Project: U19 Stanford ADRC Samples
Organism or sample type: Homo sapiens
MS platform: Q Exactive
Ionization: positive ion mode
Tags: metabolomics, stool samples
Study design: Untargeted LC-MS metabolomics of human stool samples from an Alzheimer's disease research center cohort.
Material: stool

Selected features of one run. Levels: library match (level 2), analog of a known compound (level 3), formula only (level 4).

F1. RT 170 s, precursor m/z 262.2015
71.049 12 = C4H7O+; 85.065 8 = C5H9O+; 99.044 10 = C5H7O2+; 99.081 10 = C6H11O+; 109.101 92 = C8H13+; 123.081 23 = C8H11O+; 127.076 9 = C7H11O2+; 127.112 85 = C8H15O+; 128.115 8; 149.133 9 = C11H17+; 151.112 33 = C10H15O+; 169.122 10 = C10H17O2+ (loss of C3H11NO2); 173.133 10 = C13H17+ (loss of H11NO4); 191.143 19 = C13H19O+ (loss of H9NO3); 209.154 68 = C13H21O2+ (loss of 2 H2O + NH3); 210.157 11; 227.164 100 = C13H23O3+ (loss of H2O + NH3); 228.168 16
Annotation: Ion C13H28NO4+, likely [M+NH4]+ of C13H24O4; structure open. (p = 0.99).
Chance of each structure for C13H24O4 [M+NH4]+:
- CC(=O)CCC(O)C1(C)CCC(C(C)(C)O)O1 (11%)
- not listed (89%)

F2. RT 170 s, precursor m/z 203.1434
69.070 5 = C5H9+; 109.065 5 = C7H9O+ (loss of C7H10); 119.086 83 = C9H11+ (loss of C5H8O); 120.089 8; 123.081 8 = C8H11O+ (loss of C6H8); 131.086 3; 141.091 5; 151.076 4; 159.117 100 = C12H15+ (loss of C2H4O); 160.120 13; 169.086 9; 187.097 5; 203.143 19 = precursor
Annotation: The ion is C14H19O+. (p = 0.98)

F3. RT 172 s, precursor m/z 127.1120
55.055 3; 67.055 30 = C5H7+ (loss of C3H8O); 69.070 43 = C5H9+ (loss of C3H6O); 71.049 11 = C4H7O+ (loss of C4H8); 81.070 14 = C6H9+ (loss of C2H6O); 82.065 13; 84.960 18; 85.963 3; 100.024 8; 100.076 6; 105.003 6; 108.045 11; 109.029 5; 109.048 4; 109.101 100 = C8H13+ (loss of H2O); 110.060 4; 110.105 9; 127.112 4 = precursor
Annotation: The ion is C8H15O+. (p = 1.00).
Chance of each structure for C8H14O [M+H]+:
- sulcatone, CC(=O)CCC=C(C)C (17%)
- 5-Octen-2-one, CCC=CCCC(C)=O (5%)
- 5-Methyl-5-hepten-2-one, CC=C(C)CCC(C)=O (5%)
- not listed (73%)

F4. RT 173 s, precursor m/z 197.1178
85.028 8; 93.070 9 = C7H9+; 105.070 7 = C8H9+ (loss of C3H8O3); 107.086 31 = C8H11+ (loss of C3H6O3); 109.065 8 = C7H9O+ (loss of C4H8O2); 109.101 8 = C8H13+ (loss of C3H4O3); 119.086 7 = C9H11+ (loss of C2H6O3); 124.076 7; 133.102 34 = C10H13+ (loss of CH2O2 + H2O); 135.117 54 = C10H15+ (loss of CH2O3); 136.120 7; 137.096 9 = C9H13O+ (loss of C2H4O2); 152.107 11; 161.096 26 = C11H13O+ (loss of 2 H2O); 179.107 85 = C11H15O2+ (loss of H2O); 180.102 7; 180.110 11; 197.118 100 = precursor
Annotation: C11H16O3, [M+H]+: Loliolide or an isomer (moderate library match). CC1(C)CC(O)CC2(C)OC(=O)C=C12. Compound class: Benzofurans.

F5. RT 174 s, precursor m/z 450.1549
84.081 11 = C5H10N+; 86.096 9 = C5H12N+; 95.049 7 = C6H7O+; 107.049 8 = C7H7O+; 137.060 19 = C8H9O2+; 151.039 31 = C8H7O3+; 180.102 64 = C10H14NO2+; 189.055 10 = C11H9O3+; 224.071 13 = C14H10NO2+; 237.090 9; 256.097 13 = C15H14NO3+; 259.097 8 = C15H15O4+; 265.086 17 = C17H13O3+; 282.113 14 = C17H16NO3+; 404.149 8 = C24H22NO5+ (loss of CH2O2); 406.165 21 = C24H24NO5+ (loss of CO2); 432.144 21 = C25H22NO6+ (loss of H2O); 450.155 100 = precursor
Annotation: Ion C25H24NO7+, likely [M+H]+ of C25H23NO7; structure open. (p = 0.89)

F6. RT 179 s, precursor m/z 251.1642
85.065 33 = C5H9O+; 93.070 61 = C7H9+; 99.044 30 = C5H7O2+; 101.060 69 = C5H9O2+; 109.065 34 = C7H9O+; 111.081 41 = C7H11O+; 123.081 55 = C8H11O+; 125.096 43 = C8H13O+; 133.101 100 = C10H13+; 146.064 24; 151.112 76 = C10H15O+; 169.122 83 = C10H17O2+ (loss of C5H6O); 175.112 29 = C12H15O+ (loss of C3H8O2); 179.107 23 = C11H15O2+ (loss of C4H8O); 197.118 31 = C11H17O3+ (loss of C4H6); 215.128 78; 233.154 32 = C15H21O2+ (loss of H2O); 251.164 64 = precursor
Annotation: The ion is C15H23O3+. (p = 1.00)

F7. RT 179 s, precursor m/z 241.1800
55.055 23 = C4H7+; 67.055 38 = C5H7+; 69.070 22 = C5H9+; 81.070 58 = C6H9+; 93.070 60 = C7H9+; 95.086 76 = C7H11+; 107.086 45 = C8H11+; 109.101 38 = C8H13+; 119.086 21 = C9H11+; 121.101 100 = C9H13+; 131.086 21 = C10H11+; 135.117 34 = C10H15+; 149.096 22; 163.148 28 = C12H19+ (loss of C2H6O3); 177.164 66 = C13H21+ (loss of CH2O2 + H2O); 187.149 46 = C14H19+ (loss of 3 H2O); 205.159 40 = C14H21O+ (loss of 2 H2O); 223.169 41 = C14H23O2+ (loss of H2O)
Annotation: The ion is C14H25O3+. (p = 0.99)

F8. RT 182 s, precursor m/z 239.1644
67.055 32 = C5H7+; 71.049 94 = C4H7O+; 81.070 25 = C6H9+; 87.044 21 = C4H7O2+; 89.060 24; 91.054 21 = C7H7+; 95.086 30 = C7H11+; 107.086 20 = C8H11+; 109.101 100 = C8H13+; 119.086 24 = C9H11+; 121.102 23 = C9H13+; 123.081 35 = C8H11O+; 133.102 34 = C10H13+; 137.096 72 = C9H13O+; 151.112 66 = C10H15O+ (loss of C4H8O2); 181.050 25; 221.154 44 = C14H21O2+ (loss of H2O); 239.164 67 = precursor
Annotation: The ion is C14H23O3+. (p = 0.99)

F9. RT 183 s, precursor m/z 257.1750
67.055 35 = C5H7+; 71.049 99 = C4H7O+; 81.070 32 = C6H9+; 91.054 26 = C7H7+; 95.086 32 = C7H11+; 107.086 29 = C8H11+; 109.101 100 = C8H13+; 111.044 38 = C6H7O2+; 123.081 38 = C8H11O+; 133.101 60 = C10H13+; 135.081 27 = C9H11O+; 137.096 98 = C9H13O+; 151.112 43 = C10H15O+; 165.091 39; 175.148 45 = C13H19+ (loss of CH6O4); 205.123 27 = C13H17O2+ (loss of CH8O2); 221.154 69 = C14H21O2+ (loss of 2 H2O); 239.164 25 = C14H23O3+ (loss of H2O)
Annotation: The ion is C14H25O4+. (p = 0.99)

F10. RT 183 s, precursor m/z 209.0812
55.018 50 = C3H3O+; 67.055 44 = C5H7+; 84.960 31; 93.070 33 = C7H9+; 95.049 89 = C6H7O+; 107.086 30 = C8H11+; 121.065 54 = C8H9O+ (loss of C3H4O3); 121.101 56 = C9H13+ (loss of C2O4); 123.081 30 = C8H11O+ (loss of C3H2O3); 149.060 100 = C9H9O2+ (loss of C2H4O2); 149.096 28; 163.112 52; 177.055 69 = C10H9O3+ (loss of CH4O); 179.071 34 = C10H11O3+ (loss of CH2O); 191.071 30 = C11H11O3+ (loss of H2O); 192.102 28; 193.086 28; 209.081 45 = precursor
Annotation: The ion is C11H13O4+. (p = 1.00)

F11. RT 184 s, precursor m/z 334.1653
107.049 25 = C7H7O+; 133.065 52 = C9H9O+; 134.069 5; 145.065 12 = C10H9O+; 161.060 6 = C10H9O2+; 179.071 4; 187.076 21 = C12H11O2+; 188.079 3; 205.086 11 = C12H13O3+; 210.113 9 = C11H16NO3+; 239.107 5 = C16H15O2+ (loss of C2H9NO3); 263.107 14 = C18H15O2+ (loss of H9NO3); 281.118 100 = C18H17O3+ (loss of 2 H2O + NH3); 282.121 21; 318.206 7
Annotation: Ion C18H24NO5+, likely [M+NH4]+ of C18H20O5; structure open. (p = 0.96)

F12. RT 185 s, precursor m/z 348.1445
107.049 100 = C7H7O+; 108.053 7; 131.049 4 = C9H7O+; 133.065 4 = C9H9O+; 173.060 7 = C11H9O2+; 189.055 14 = C11H9O3+; 225.091 90 = C15H13O2+; 226.094 16; 249.091 5 = C17H13O2+ (loss of CH9NO4); 267.102 41 = C17H15O3+ (loss of CH7NO3); 268.105 9; 285.112 97 = C17H17O4+ (loss of CH5NO2); 286.116 21; 295.097 12 = C18H15O4+ (loss of 2 H2O + NH3)
Annotation: Ion C18H22NO6+, likely [M+NH4]+ of C18H18O6; structure open. (p = 0.98)
